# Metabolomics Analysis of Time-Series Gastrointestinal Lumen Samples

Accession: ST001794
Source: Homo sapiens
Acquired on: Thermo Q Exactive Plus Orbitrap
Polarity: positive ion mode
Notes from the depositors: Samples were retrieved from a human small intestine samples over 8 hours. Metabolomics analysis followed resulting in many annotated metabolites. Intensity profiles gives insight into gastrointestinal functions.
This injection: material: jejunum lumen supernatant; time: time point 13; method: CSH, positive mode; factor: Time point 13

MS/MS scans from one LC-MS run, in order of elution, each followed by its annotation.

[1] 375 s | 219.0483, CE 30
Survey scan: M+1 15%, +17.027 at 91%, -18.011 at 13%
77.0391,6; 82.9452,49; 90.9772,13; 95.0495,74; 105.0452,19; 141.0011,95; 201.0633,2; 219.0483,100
[M+H]+ of C12H10O2S: Diphenylsulfone, O=S(=O)(c1ccccc1)c1ccccc1. Class: Benzene and substituted derivatives. Confidence 0.91.
Fragment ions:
- 77.0391 C6H5+ phenyl
- 95.0495 C6H7O+
- 141.0011 C6H5O2S+ (*S(=O)(=O)c1ccccc1)
- 219.0483 C12H11O2S+ (precursor)
Chance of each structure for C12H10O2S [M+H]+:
- Diphenylsulfone, O=S(=O)(c1ccccc1)c1ccccc1 (0.91)
- something else (0.09)

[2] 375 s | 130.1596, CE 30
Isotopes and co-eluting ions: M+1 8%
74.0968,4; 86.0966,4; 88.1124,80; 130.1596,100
The ion is C8H20N+. Class: Organonitrogen compounds. Confidence 1.00.
Fragment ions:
- 74.0968 C4H12N+
- 86.0966 C5H12N+
- 88.1124 C5H14N+
- 130.1596 C8H20N+ (precursor)

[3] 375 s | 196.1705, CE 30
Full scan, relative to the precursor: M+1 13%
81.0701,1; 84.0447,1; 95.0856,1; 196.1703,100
The ion is C12H22NO+. Confidence 1.00.
Fragment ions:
- 81.0701 C6H9+
- 84.0447 C4H6NO+
- 95.0856 C7H11+
- 196.1703 C12H22NO+ (precursor)

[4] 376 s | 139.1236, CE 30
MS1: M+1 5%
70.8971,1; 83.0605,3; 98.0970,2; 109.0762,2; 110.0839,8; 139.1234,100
Likely formula C8H14N2 ([M+H]+, ion C8H15N2+). Confidence 0.76.
Fragment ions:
- 83.0605 C4H7N2+
- 98.0970 C6H12N+
- 109.0762 C6H9N2+
- 139.1234 C8H15N2+ (precursor)

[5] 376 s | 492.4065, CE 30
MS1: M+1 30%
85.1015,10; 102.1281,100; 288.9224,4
Best ion formula, uncertain: C30H54NO4+. Confidence 0.81.
Fragment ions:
- 85.1015 C6H13+

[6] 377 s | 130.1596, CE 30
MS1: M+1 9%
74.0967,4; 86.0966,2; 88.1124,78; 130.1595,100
The ion is C8H20N+. Class: Organonitrogen compounds. Confidence 1.00.
Fragment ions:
- 74.0967 C4H12N+
- 88.1124 C5H14N+
- 130.1595 C8H20N+ (precursor)

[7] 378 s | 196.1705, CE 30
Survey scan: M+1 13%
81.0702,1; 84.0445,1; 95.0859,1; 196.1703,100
The ion is C12H22NO+. Confidence 1.00.
Fragment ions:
- 81.0702 C6H9+
- 84.0445 C4H6NO+
- 95.0859 C7H11+
- 196.1703 C12H22NO+ (precursor)

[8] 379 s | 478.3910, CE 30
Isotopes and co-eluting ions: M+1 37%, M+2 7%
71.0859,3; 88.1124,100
The ion is C29H52NO4+. Class: Steroids and steroid derivatives. Confidence 0.93.
Fragment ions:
- 88.1124 C5H14N+

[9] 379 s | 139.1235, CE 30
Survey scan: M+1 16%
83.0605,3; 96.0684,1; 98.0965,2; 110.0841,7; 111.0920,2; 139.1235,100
The ion is C8H15N2+. Confidence 0.99.
Fragment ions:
- 83.0605 C4H7N2+
- 98.0965 C6H12N+
- 111.0920 C6H11N2+
- 139.1235 C8H15N2+ (precursor)

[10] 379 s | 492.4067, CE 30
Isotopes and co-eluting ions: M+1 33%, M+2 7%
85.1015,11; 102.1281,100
Best ion formula, uncertain: C30H54NO4+. Confidence 0.81.
Fragment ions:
- 85.1015 C6H13+

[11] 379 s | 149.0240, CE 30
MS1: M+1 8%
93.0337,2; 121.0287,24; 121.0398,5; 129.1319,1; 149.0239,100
The ion is C8H5O3+. May be an in-source fragment. Confidence 1.00.
Fragment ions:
- 93.0337 C6H5O+
- 121.0287 C7H5O2+
- 149.0239 C8H5O3+ (precursor)

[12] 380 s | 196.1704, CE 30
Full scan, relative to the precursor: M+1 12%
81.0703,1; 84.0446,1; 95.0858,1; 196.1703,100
The ion is C12H22NO+. Confidence 1.00.
Fragment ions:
- 81.0703 C6H9+
- 84.0446 C4H6NO+
- 95.0858 C7H11+
- 196.1703 C12H22NO+ (precursor)

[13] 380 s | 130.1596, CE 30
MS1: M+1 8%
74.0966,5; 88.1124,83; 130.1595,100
The ion is C8H20N+. Class: Organonitrogen compounds. Confidence 1.00.
Fragment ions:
- 74.0966 C4H12N+
- 88.1124 C5H14N+
- 130.1595 C8H20N+ (precursor)

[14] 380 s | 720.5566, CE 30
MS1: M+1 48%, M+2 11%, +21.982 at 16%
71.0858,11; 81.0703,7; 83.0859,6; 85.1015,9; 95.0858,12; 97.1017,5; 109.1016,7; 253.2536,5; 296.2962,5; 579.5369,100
Lipid: PE 34:0 (C39H78NO8P, [M+H]+).
Fragment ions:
- 71.0858 C5H11+
- 81.0703 C6H9+
- 83.0859 C6H11+
- 85.1015 C6H13+
- 95.0858 C7H11+
- 97.1017 C7H13+
- 109.1016 C8H13+
- 253.2536 C17H33O+
- 296.2962 C19H38NO+
- 579.5369 C37H71O4+

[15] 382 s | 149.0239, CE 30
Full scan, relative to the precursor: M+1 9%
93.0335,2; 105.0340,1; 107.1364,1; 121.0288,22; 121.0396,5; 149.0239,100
The ion is C8H5O3+. May be an in-source fragment. Confidence 1.00.
Fragment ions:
- 93.0335 C6H5O+
- 105.0340 C7H5O+
- 121.0288 C7H5O2+
- 149.0239 C8H5O3+ (precursor)

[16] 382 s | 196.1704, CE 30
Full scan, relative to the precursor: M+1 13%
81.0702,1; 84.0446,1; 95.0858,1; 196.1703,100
The ion is C12H22NO+. Confidence 1.00.
Fragment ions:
- 81.0702 C6H9+
- 84.0446 C4H6NO+
- 95.0858 C7H11+
- 196.1703 C12H22NO+ (precursor)

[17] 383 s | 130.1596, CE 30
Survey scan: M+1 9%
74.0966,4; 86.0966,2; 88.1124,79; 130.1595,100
The ion is C8H20N+. Class: Organonitrogen compounds. Confidence 1.00.
Fragment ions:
- 74.0966 C4H12N+
- 88.1124 C5H14N+
- 130.1595 C8H20N+ (precursor)

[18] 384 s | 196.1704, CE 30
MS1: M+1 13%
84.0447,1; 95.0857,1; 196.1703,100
The ion is C12H22NO+. Confidence 0.99.
Fragment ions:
- 84.0447 C4H6NO+
- 95.0857 C7H11+
- 196.1703 C12H22NO+ (precursor)

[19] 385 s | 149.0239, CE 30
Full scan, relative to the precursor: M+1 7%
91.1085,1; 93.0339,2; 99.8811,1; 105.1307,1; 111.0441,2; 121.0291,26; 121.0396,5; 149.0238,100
The ion is C8H5O3+. May be an in-source fragment. Confidence 1.00.
Fragment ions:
- 93.0339 C6H5O+
- 121.0291 C7H5O2+
- 149.0238 C8H5O3+ (precursor)

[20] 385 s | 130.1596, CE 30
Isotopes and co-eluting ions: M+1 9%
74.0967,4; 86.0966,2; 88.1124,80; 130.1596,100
The ion is C8H20N+. Class: Organonitrogen compounds. Confidence 1.00.
Fragment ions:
- 74.0967 C4H12N+
- 88.1124 C5H14N+
- 130.1596 C8H20N+ (precursor)

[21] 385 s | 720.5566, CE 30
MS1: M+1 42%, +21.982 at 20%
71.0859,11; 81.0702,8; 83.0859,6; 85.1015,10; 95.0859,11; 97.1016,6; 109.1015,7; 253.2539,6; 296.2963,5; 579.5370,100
PE 34:0, C39H78NO8P, [M+H]+; phosphatidylethanolamine by its class-specific fragments. Sum composition; the individual chains are not resolved.
Fragment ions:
- 71.0859 C5H11+
- 81.0702 C6H9+
- 83.0859 C6H11+
- 85.1015 C6H13+
- 95.0859 C7H11+
- 97.1016 C7H13+
- 109.1015 C8H13+
- 253.2539 C17H33O+
- 296.2963 C19H38NO+
- 579.5370 C37H71O4+

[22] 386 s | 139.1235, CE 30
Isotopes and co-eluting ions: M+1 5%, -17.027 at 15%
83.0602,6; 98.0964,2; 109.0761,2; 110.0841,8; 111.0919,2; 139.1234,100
The ion is C8H15N2+. Confidence 0.99.
Fragment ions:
- 83.0602 C4H7N2+
- 98.0964 C6H12N+
- 109.0761 C6H9N2+
- 111.0919 C6H11N2+
- 139.1234 C8H15N2+ (precursor)

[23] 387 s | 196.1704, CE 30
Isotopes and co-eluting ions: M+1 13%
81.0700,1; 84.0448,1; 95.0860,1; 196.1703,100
The ion is C12H22NO+. Confidence 1.00.
Fragment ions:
- 81.0700 C6H9+
- 84.0448 C4H6NO+
- 95.0860 C7H11+
- 196.1703 C12H22NO+ (precursor)

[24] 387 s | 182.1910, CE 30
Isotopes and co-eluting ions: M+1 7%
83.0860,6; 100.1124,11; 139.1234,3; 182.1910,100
The ion is C12H24N+. Confidence 1.00.
Fragment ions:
- 83.0860 C6H11+
- 100.1124 C6H14N+
- 182.1910 C12H24N+ (precursor)

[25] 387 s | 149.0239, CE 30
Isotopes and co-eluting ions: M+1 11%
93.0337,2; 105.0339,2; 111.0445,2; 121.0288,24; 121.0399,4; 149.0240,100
The ion is C8H5O3+. May be an in-source fragment. Confidence 1.00.
Fragment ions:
- 93.0337 C6H5O+
- 105.0339 C7H5O+
- 121.0288 C7H5O2+
- 149.0240 C8H5O3+ (precursor)

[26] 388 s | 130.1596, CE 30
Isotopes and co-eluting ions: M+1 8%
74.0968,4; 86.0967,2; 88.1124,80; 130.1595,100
The ion is C8H20N+. Class: Organonitrogen compounds. Confidence 1.00.
Fragment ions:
- 74.0968 C4H12N+
- 88.1124 C5H14N+
- 130.1595 C8H20N+ (precursor)

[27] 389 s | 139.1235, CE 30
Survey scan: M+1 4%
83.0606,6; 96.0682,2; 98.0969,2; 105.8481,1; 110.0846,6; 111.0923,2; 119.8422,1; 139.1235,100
The ion is C8H15N2+. Confidence 1.00.
Fragment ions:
- 83.0606 C4H7N2+
- 98.0969 C6H12N+
- 111.0923 C6H11N2+
- 139.1235 C8H15N2+ (precursor)

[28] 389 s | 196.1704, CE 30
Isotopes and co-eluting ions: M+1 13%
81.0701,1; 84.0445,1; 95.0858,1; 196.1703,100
The ion is C12H22NO+. Confidence 1.00.
Fragment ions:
- 81.0701 C6H9+
- 84.0445 C4H6NO+
- 95.0858 C7H11+
- 196.1703 C12H22NO+ (precursor)

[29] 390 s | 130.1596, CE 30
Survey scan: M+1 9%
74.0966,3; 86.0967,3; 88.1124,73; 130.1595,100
The ion is C8H20N+. Class: Organonitrogen compounds. Confidence 1.00.
Fragment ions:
- 74.0966 C4H12N+
- 88.1124 C5H14N+
- 130.1595 C8H20N+ (precursor)

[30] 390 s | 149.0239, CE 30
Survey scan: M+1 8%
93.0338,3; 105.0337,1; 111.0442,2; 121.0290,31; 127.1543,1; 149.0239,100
The ion is C8H5O3+. May be an in-source fragment. Confidence 1.00.
Fragment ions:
- 93.0338 C6H5O+
- 105.0337 C7H5O+
- 121.0290 C7H5O2+
- 149.0239 C8H5O3+ (precursor)

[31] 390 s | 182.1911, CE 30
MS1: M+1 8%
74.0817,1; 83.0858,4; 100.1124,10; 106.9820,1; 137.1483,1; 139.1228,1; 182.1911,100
The ion is C12H24N+. Confidence 1.00.
Fragment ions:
- 83.0858 C6H11+
- 100.1124 C6H14N+
- 182.1911 C12H24N+ (precursor)

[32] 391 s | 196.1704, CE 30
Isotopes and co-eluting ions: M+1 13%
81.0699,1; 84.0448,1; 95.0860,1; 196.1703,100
The ion is C12H22NO+. Confidence 1.00.
Fragment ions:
- 81.0699 C6H9+
- 84.0448 C4H6NO+
- 95.0860 C7H11+
- 196.1703 C12H22NO+ (precursor)

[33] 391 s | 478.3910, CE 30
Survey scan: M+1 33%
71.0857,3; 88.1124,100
The ion is C29H52NO4+. Class: Steroids and steroid derivatives. Confidence 0.93.
Fragment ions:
- 88.1124 C5H14N+

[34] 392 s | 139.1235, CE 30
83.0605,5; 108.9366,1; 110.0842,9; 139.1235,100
Likely formula C8H14N2 ([M+H]+, ion C8H15N2+). Confidence 0.97.
Fragment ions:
- 83.0605 C4H7N2+
- 139.1235 C8H15N2+ (precursor)
Chance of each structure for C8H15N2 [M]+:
- C4mim, CCCCn1cc[n+](C)c1 (0.11)
- something else (0.89)

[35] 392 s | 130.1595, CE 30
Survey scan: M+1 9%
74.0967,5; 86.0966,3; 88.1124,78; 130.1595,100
The ion is C8H20N+. Class: Organonitrogen compounds. Confidence 1.00.
Fragment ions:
- 74.0967 C4H12N+
- 88.1124 C5H14N+
- 130.1595 C8H20N+ (precursor)

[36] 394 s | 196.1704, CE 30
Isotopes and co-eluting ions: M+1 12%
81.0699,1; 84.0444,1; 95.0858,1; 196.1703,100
The ion is C12H22NO+. Confidence 1.00.
Fragment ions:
- 81.0699 C6H9+
- 84.0444 C4H6NO+
- 95.0858 C7H11+
- 196.1703 C12H22NO+ (precursor)

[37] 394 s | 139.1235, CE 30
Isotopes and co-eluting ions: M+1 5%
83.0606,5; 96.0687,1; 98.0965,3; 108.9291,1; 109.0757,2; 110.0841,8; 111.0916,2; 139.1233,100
The ion is C8H15N2+. Confidence 1.00.
Fragment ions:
- 83.0606 C4H7N2+
- 98.0965 C6H12N+
- 109.0757 C6H9N2+
- 111.0916 C6H11N2+
- 139.1233 C8H15N2+ (precursor)

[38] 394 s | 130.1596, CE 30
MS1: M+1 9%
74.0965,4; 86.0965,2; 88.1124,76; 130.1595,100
The ion is C8H20N+. Class: Organonitrogen compounds. Confidence 1.00.
Fragment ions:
- 74.0965 C4H12N+
- 88.1124 C5H14N+
- 130.1595 C8H20N+ (precursor)
